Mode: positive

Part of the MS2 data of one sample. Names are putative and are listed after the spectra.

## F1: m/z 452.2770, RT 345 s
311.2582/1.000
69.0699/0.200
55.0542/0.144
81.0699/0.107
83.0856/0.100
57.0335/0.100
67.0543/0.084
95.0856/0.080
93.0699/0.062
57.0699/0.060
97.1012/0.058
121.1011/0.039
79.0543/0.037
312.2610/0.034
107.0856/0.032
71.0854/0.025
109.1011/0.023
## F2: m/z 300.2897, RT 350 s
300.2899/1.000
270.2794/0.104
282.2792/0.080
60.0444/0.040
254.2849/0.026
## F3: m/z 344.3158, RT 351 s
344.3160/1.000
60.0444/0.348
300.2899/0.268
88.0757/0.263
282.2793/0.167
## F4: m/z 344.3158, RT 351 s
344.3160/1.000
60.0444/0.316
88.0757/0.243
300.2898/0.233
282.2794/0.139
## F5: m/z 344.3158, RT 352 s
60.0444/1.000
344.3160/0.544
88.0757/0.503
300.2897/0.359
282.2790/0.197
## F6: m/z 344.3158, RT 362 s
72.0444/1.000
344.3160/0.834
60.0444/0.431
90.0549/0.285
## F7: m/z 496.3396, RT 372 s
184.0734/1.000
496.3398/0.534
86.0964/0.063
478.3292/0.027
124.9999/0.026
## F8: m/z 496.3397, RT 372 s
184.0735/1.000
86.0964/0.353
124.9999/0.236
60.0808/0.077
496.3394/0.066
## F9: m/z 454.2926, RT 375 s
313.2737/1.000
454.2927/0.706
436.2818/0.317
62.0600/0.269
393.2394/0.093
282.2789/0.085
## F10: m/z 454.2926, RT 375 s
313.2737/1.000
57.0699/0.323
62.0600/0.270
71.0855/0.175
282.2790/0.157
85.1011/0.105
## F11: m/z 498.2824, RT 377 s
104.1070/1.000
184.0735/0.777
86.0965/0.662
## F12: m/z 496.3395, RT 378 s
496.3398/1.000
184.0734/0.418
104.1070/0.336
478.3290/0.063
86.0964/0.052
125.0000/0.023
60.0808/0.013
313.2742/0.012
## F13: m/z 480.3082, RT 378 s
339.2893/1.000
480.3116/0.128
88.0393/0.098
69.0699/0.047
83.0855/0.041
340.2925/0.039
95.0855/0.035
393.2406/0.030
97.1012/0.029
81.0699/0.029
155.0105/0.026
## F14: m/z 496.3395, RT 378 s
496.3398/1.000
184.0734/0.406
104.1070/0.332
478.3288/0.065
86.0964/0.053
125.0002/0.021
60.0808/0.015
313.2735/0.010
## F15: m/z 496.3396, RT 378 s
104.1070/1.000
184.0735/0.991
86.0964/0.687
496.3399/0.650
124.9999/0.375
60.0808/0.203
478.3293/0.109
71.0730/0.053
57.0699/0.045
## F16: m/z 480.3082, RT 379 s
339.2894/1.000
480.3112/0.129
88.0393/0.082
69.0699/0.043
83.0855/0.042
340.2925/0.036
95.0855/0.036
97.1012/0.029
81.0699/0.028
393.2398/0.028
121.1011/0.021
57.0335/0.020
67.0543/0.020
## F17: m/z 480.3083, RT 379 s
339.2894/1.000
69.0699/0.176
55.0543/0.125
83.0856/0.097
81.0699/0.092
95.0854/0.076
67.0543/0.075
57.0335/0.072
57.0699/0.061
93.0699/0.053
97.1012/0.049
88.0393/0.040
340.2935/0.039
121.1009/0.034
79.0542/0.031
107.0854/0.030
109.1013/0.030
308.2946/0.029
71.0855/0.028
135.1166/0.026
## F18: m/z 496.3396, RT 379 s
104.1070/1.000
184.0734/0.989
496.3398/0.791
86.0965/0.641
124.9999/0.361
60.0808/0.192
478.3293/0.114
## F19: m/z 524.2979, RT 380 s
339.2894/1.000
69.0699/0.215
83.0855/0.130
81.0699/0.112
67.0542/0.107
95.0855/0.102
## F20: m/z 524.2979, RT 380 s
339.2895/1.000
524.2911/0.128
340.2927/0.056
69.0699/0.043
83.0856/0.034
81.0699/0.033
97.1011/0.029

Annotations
F1 (452.2770): [M+H]+ of LPE 16:1, C21H42NO7P (rule-based lipid annotation).
Peaks: 311.2582 C19H35O3+ (loss of C2H8NO4P); 97.1012 C7H13+; 95.0856 C7H11+; 93.0699 C7H9+; 83.0856 C6H11+; 81.0699 C6H9+; 69.0699 C5H9+; 67.0543 C5H7+; 57.0699 C4H9+; 57.0335 C3H5O+; 55.0542 C4H7+
F2 (300.2897): C18H38NO2+; most likely C18H37NO2 as [M+H]+. No structure assigned. Confidence 0.93.
Peaks: 300.2899 C18H38NO2+ (precursor); 282.2792 C18H36NO+ (loss of H2O); 270.2794 C17H36NO+ (loss of CH2O); 254.2849 C17H36N+ (loss of CH2O2); 60.0444 C2H6NO+
F3 (344.3158): The ion is C20H42NO3+.
Peaks: 344.3160 C20H42NO3+ (precursor); 300.2899 C18H38NO2+ (loss of C2H4O); 282.2793 C18H36NO+ (loss of C2H6O2); 88.0757 C4H10NO+; 60.0444 C2H6NO+
F4 (344.3158): The ion is C20H42NO3+.
Peaks: 344.3160 C20H42NO3+ (precursor); 300.2898 C18H38NO2+ (loss of C2H4O); 282.2794 C18H36NO+ (loss of C2H6O2); 88.0757 C4H10NO+; 60.0444 C2H6NO+
F5 (344.3158): The ion is C20H42NO3+. Confidence 0.96.
Peaks: 344.3160 C20H42NO3+ (precursor); 300.2897 C18H38NO2+ (loss of C2H4O); 282.2790 C18H36NO+ (loss of C2H6O2); 88.0757 C4H10NO+; 60.0444 C2H6NO+
F6 (344.3158): The ion is C20H42NO3+. Confidence 0.98.
Peaks: 344.3160 C20H42NO3+ (precursor); 90.0549 C3H8NO2+; 72.0444 C3H6NO+; 60.0444 C2H6NO+
F7 (496.3396): The ion is C24H51NO7P+. Class: Glycerophospholipids. Confidence 1.00.
Peaks: 496.3398 C24H51NO7P+ (precursor); 184.0734 C5H15NO4P+; 86.0964 C5H12N+
F8 (496.3397): The ion is C24H51NO7P+. Class: Glycerophospholipids.
Peaks: 496.3394 C24H51NO7P+ (precursor); 184.0735 C5H15NO4P+; 124.9999 C2H6O4P+; 86.0964 C5H12N+; 60.0808 C3H10N+
F9 (454.2926): lysophosphatidylethanolamine; LPE 16:0; C21H44NO7P; [M+H]+.
Peaks: 454.2927 C21H45NO7P+ (precursor); 436.2818 C21H43NO6P+ (loss of H2O); 393.2394 C19H38O6P+ (loss of C2H7NO); 313.2737 C19H37O3+ (loss of C2H8NO4P); 282.2789 C18H36NO+ (loss of C3H9O6P); 62.0600 C2H8NO+
F10 (454.2926): Fragments are those of a lysophosphatidylethanolamine. Mass fits LPE 16:0, C21H44NO7P, as [M+H]+. The spectrum gives chain length, not branching or attachment site.
Peaks: 313.2737 C19H37O3+ (loss of C2H8NO4P); 282.2790 C18H36NO+ (loss of C3H9O6P); 85.1011 C6H13+; 71.0855 C5H11+; 62.0600 C2H8NO+; 57.0699 C4H9+
F11 (498.2824): The ion is C22H45NO9P+. Class: Glycerophospholipids.
Peaks: 184.0735 C5H15NO4P+; 104.1070 C5H14NO+; 86.0965 C5H12N+
F12 (496.3395): Lipid: LPC 16:0 (C24H50NO7P, [M+H]+).
Peaks: 496.3398 C24H51NO7P+ (precursor); 478.3290 C24H49NO6P+ (loss of H2O); 184.0734 C5H15NO4P+; 125.0000 C2H6O4P+; 104.1070 C5H14NO+; 86.0964 C5H12N+
F13 (480.3082): Level 3: LPE 18:1 | C23H46NO7P | [M+H]+.
Peaks: 480.3116 C23H47NO7P+ (precursor); 339.2893 C21H39O3+ (loss of C2H8NO4P); 88.0393 C3H6NO2+; 83.0855 C6H11+; 69.0699 C5H9+
F14 (496.3395): Lipid: LPC 16:0 (C24H50NO7P, [M+H]+).
Peaks: 496.3398 C24H51NO7P+ (precursor); 478.3288 C24H49NO6P+ (loss of H2O); 184.0734 C5H15NO4P+; 125.0002 C2H6O4P+; 104.1070 C5H14NO+; 86.0964 C5H12N+
F15 (496.3396): lysophosphatidylcholine; LPC 16:0; C24H50NO7P; [M+H]+. The spectrum gives chain length, not branching or attachment site.
Peaks: 496.3399 C24H51NO7P+ (precursor); 478.3293 C24H49NO6P+ (loss of H2O); 184.0735 C5H15NO4P+; 124.9999 C2H6O4P+; 104.1070 C5H14NO+; 86.0964 C5H12N+; 60.0808 C3H10N+; 57.0699 C4H9+
F16 (480.3082): Level 3: LPE 18:1 | C23H46NO7P | [M+H]+.
Peaks: 480.3112 C23H47NO7P+ (precursor); 339.2894 C21H39O3+ (loss of C2H8NO4P); 88.0393 C3H6NO2+; 83.0855 C6H11+; 69.0699 C5H9+
F17 (480.3083): [M+H]+ of LPE 18:1, C23H46NO7P (rule-based lipid annotation). Double-bond position and branching are not determined.
Peaks: 339.2894 C21H39O3+ (loss of C2H8NO4P); 97.1012 C7H13+; 95.0854 C7H11+; 93.0699 C7H9+; 88.0393 C3H6NO2+; 83.0856 C6H11+; 81.0699 C6H9+; 69.0699 C5H9+; 67.0543 C5H7+; 57.0699 C4H9+; 57.0335 C3H5O+; 55.0543 C4H7+
F18 (496.3396): [M+H]+ of LPC 16:0, C24H50NO7P (rule-based lipid annotation).
Peaks: 496.3398 C24H51NO7P+ (precursor); 478.3293 C24H49NO6P+ (loss of H2O); 184.0734 C5H15NO4P+; 124.9999 C2H6O4P+; 104.1070 C5H14NO+; 86.0965 C5H12N+; 60.0808 C3H10N+
F19 (524.2979): The ion is C24H47NO9P+.
Peaks: 339.2894 C21H39O3+ (loss of C3H8NO6P); 95.0855 C7H11+; 83.0855 C6H11+; 81.0699 C6H9+; 69.0699 C5H9+; 67.0542 C5H7+
F20 (524.2979): The ion is C24H47NO9P+. Class: Glycerophospholipids.
Peaks: 339.2895 C21H39O3+ (loss of C3H8NO6P); 69.0699 C5H9+
